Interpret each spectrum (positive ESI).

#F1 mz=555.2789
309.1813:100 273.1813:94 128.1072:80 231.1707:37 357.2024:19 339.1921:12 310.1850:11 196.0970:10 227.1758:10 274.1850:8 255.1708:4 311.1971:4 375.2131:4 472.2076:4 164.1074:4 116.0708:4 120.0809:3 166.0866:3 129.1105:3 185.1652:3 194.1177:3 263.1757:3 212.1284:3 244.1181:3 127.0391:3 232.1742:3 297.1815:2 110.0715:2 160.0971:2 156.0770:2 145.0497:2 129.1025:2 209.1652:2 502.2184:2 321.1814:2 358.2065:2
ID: Not annotated. RT = 152 s

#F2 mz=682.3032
484.2296:100[C22H34N3O9+ loss of C6H14O7] 436.2084:80[C23H32O8+•] 225.1600:52[C12H21N2O2+] 358.1980:48[C16H28N3O6+] 112.0757:45[C6H10NO+] 211.1443:44[C11H19N2O2+] 309.1812:41[C16H25N2O4+] 253.1549:36[C13H21N2O3+] 183.1494:36[C10H19N2O+] 235.1443:31[C13H19N2O2+] 400.2085:30[C18H30N3O7+] 646.2816:30[C28H44N3O14+ loss of 2 H2O] 337.1756:29[C17H25N2O5+] 466.2194:27[C24H34O9+•] 261.1451:21[C11H21N2O5+] 224.0921:20[C11H14NO4+] 196.0968:17[C10H14NO3+] 485.2329:13 664.2933:11[C28H46N3O15+ loss of H2O] 212.1282:9[C11H18NO3+] 437.2114:9 301.1548:8[C17H21N2O3+] 127.0390:8[C6H7O3+] 382.1978:8[C18H28N3O6+] 281.1866:7[C15H25N2O3+] 116.0706:7[C5H10NO2+] 448.2080:7 339.1543:6 387.1761:6[C17H27N2O8+] 179.1542:6[C11H19N2+] 207.1492:6[C12H19N2O+] 197.1647:6[C11H21N2O+] 110.0713:6[C5H8N3+] 178.0861:6[C10H12NO2+] 647.2828:6 235.1082:5[C12H15N2O3+]
ID: Ion C28H48N3O16+; neutral C28H47N3O16, RDBE 7; structure open. RT = 141 s

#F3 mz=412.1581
412.1583:100[precursor] 228.1210:34[C9H19NNaO4+ loss of C8H8O5] 216.9950:8[C5H6NaO8+ loss of C12H21NO] 258.0216:7[C7H9NNaO8+ loss of C10H18O] 299.0742:4[C11H16NaO8+ loss of C6H11NO] 368.1683:4[C16H27NNaO7+ loss of CO2] 166.0864:3[C9H12NO2+] 235.0055:3[C5H8NaO9+ loss of C12H19N] 116.0707:3[C5H10NO2+] 120.0807:2 110.0714:2 260.9850:2 229.1551:2 229.1242:2 281.1133:2 197.1287:1 130.0865:1 219.0802:1 132.1020:1 128.0707:1 263.1033:1 217.9976:1 237.1592:1 247.0748:1 175.1193:1 213.1233:1 104.0530:1 257.1284:1 129.1025:1 235.1077:1 156.0768:1 136.0759:1 211.1442:1 278.9951:1 202.1076:1 131.0491:1
ID: Ion C17H27NNaO9+, likely [M+Na]+ of C17H27NO9; structure open. Likely class: Carboxylic acids and derivatives. Another ion of the same compound would help confirm this. Confidence 0.90. RT = 156 s

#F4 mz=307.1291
245.1287:100[C14H17N2O2+ loss of CH2O3] 176.0708:63[C10H10NO2+ loss of C5H9NO3] 166.0864:27[C9H12NO2+ loss of C6H7NO3] 184.1123:20[C13H14N+ loss of C2H5NO5] 262.1077:12[C14H16NO4+ loss of CH3NO] 217.0975:12[C12H13N2O2+ loss of C3H6O3] 246.1322:10 120.0809:8 216.1022:8[C13H14NO2+ loss of C2H5NO3] 130.0652:7[C9H8N+ loss of C6H11NO5] 228.1021:7[C14H14NO2+ loss of CH5NO3] 172.1122:6[C12H14N+ loss of C3H5NO5] 263.1393:6[C14H19N2O3+ loss of CO2] 177.0739:4 199.1231:4 201.1386:3 190.0864:3 234.1125:3 244.0969:3 113.0710:2 114.0788:2 202.0864:2
ID: Ion C15H19N2O5+, likely [M+H]+ of C15H18N2O5; structure open. Confidence 0.75. RT = 154 s.
Ranked candidates for C15H18N2O5 [M+H]+: O=C(O)C(Cc1ccccc1)NC(=O)C1CCCN1C(=O)O 0.27; Carbobenzoxyglycyl-proline, O=C(NCC(=O)N1CCCC1C(=O)O)OCc1ccccc1 0.06; not listed 0.67

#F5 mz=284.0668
284.0669:100[precursor] 180.0406:36[C7H6N3O3+ loss of C7H4O] 256.0720:33[C13H10N3O3+ loss of CO] 164.0457:30[C7H6N3O2+ loss of C7H4O2] 208.0355:28[C8H6N3O4+ loss of C6H4] 197.1287:17 132.1021:10 243.1343:10 238.1077:4 136.0507:3[C6H6N3O+ loss of C8H4O3] 240.0770:3[C13H10N3O2+ loss of CO2] 257.0761:2 238.0610:2[C13H8N3O2+ loss of CH2O2] 225.1239:2 220.0974:1 210.0668:1 141.0659:1 209.0396:1 165.0488:1 134.0349:1 133.0860:1 181.0437:1 239.1495:1 129.0659:1 192.1021:1 188.0707:1
ID: Ion C14H10N3O4+, likely [M+H]+ of C14H9N3O4; structure open. Confidence 0.97. RT = 143 s

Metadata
Source: Streptomyces sp. BK447
Instrument: Q Exactive
Method: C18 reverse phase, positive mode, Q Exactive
Strain: Streptomyces sp. BK447
Material: culture supernatant
Medium: R2A
Extract: methanol-water (1:1)
Study: Populus trees 153 microbial isolates
